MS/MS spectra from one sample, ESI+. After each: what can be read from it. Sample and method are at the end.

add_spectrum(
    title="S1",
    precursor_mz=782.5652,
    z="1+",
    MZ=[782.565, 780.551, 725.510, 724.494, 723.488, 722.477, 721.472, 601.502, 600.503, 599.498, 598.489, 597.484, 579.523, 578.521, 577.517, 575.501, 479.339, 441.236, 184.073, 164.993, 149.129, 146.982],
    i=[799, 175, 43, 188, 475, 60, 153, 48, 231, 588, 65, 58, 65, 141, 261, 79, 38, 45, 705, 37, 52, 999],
    annotation=["C42H82NNaO8P+ (precursor)", "", "C39H75NaO8P+ (loss of C3H7N)", "", "C39H73NaO8P+ (loss of C3H9N)", "", "", "", "", "", "", "", "", "", "", "", "", "C21H39NaO6P+", "", "", "", "C2H5NaO4P+"]
)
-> Lipid PC 34:1 (C42H82NO8P, [M+Na]+); chains and positions are not fixed. Eluted at 11.3 min.

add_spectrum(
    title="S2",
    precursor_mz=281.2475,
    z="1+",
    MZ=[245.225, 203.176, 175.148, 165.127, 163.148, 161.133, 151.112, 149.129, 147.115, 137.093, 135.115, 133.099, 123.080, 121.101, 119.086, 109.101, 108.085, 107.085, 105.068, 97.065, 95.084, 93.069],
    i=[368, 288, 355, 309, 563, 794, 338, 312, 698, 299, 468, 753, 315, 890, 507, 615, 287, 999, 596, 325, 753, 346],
    annotation=["C18H29+ (loss of 2 H2O)", "", "", "C11H17O+", "C12H19+", "", "C10H15O+", "", "C11H15+", "", "C10H15+", "", "C8H11O+", "C9H13+", "C9H11+", "C8H13+", "", "C8H11+", "", "C6H9O+", "C7H11+", "C7H9+"]
)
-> Composition C18H33O2+; not identified further. Eluted at 11.0 min.

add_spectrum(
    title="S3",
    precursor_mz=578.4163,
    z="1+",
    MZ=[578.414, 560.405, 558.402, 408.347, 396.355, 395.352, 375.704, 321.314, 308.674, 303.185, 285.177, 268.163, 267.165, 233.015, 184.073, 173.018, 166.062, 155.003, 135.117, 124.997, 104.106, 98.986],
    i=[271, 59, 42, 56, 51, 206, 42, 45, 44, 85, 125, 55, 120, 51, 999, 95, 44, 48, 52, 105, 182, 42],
    annotation=["C30H61NO7P+ (precursor)", "C30H59NO6P+ (loss of H2O)", "", "C25H46NO3+", "", "C25H47O3+", "", "C22H41O+", "", "", "", "", "", "", "", "", "C5H13NO3P+", "", "C10H15+", "", "C5H14NO+", ""]
)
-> Level 3: LPC 22:1 | C30H60NO7P | [M+H]+. Eluted at 10.4 min.

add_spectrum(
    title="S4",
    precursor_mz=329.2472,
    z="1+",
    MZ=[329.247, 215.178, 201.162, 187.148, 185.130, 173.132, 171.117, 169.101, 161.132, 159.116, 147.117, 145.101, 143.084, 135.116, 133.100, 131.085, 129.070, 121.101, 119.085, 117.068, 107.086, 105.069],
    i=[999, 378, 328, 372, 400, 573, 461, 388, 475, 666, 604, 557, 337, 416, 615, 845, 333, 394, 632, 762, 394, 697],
    annotation=["C22H33O2+ (precursor)", "C16H23+", "C15H21+", "C14H19+", "", "C13H17+", "C13H15+", "C13H13+", "C12H17+", "C12H15+", "C11H15+", "C11H13+", "C11H11+", "C10H15+", "C10H13+", "C10H11+", "C10H9+", "C9H13+", "C9H11+", "C9H9+", "C8H11+", "C8H9+"]
)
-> [M+H]+ of C22H32O2. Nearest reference: FA 22:6; the fit is partial. Eluted at 10.8 min.

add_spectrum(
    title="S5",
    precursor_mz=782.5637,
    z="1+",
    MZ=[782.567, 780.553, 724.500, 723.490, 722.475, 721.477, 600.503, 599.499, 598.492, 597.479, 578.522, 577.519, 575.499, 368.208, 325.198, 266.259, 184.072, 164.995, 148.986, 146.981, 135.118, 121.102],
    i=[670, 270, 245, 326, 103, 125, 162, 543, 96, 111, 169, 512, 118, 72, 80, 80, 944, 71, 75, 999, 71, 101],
    annotation=["C42H82NNaO8P+ (precursor)", "", "", "C39H73NaO8P+ (loss of C3H9N)", "", "", "", "", "", "", "", "", "", "", "", "", "", "", "", "C2H5NaO4P+", "", "C9H13+"]
)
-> Composition C42H82NNaO8P+; not identified further. Class: Glycerophospholipids. Eluted at 11.0 min.

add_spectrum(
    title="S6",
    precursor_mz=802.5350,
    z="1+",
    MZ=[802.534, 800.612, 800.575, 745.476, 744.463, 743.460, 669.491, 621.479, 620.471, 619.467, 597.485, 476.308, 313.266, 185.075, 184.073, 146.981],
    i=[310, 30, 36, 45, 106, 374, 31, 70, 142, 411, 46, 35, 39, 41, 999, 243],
    annotation=["C44H78NNaO8P+ (precursor)", "", "", "C41H71NaO8P+ (loss of C3H7N)", "", "C41H69NaO8P+ (loss of C3H9N)", "", "", "", "", "", "", "", "", "", "C2H5NaO4P+"]
)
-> Composition C44H78NNaO8P+; not identified further. Eluted at 12.9 min.

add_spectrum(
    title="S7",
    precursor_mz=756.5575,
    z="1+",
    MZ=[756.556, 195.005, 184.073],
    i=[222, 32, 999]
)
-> Ion C42H79NO8P+, likely [M+H]+ of C42H78NO8P; structure open. Class: Glycerophospholipids. Eluted at 12.4 min.

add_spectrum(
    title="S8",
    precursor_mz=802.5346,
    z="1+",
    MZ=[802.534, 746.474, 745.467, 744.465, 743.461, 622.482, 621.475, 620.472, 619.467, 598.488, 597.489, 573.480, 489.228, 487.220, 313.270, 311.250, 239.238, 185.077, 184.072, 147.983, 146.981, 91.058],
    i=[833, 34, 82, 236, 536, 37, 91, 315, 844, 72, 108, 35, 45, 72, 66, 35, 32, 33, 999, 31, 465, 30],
    annotation=["C44H78NNaO8P+ (precursor)", "", "", "", "C41H69NaO8P+ (loss of C3H9N)", "", "", "", "", "", "", "", "", "C25H37NaO6P+", "", "", "", "", "", "", "C2H5NaO4P+", ""]
)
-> Composition C44H78NNaO8P+; not identified further. Eluted at 12.9 min.

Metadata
Sample origin: Mus musculus
Instrument: maXis
Preparation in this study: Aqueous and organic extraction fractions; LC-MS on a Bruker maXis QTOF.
Extract: aqueous
Study: Mouse dataset
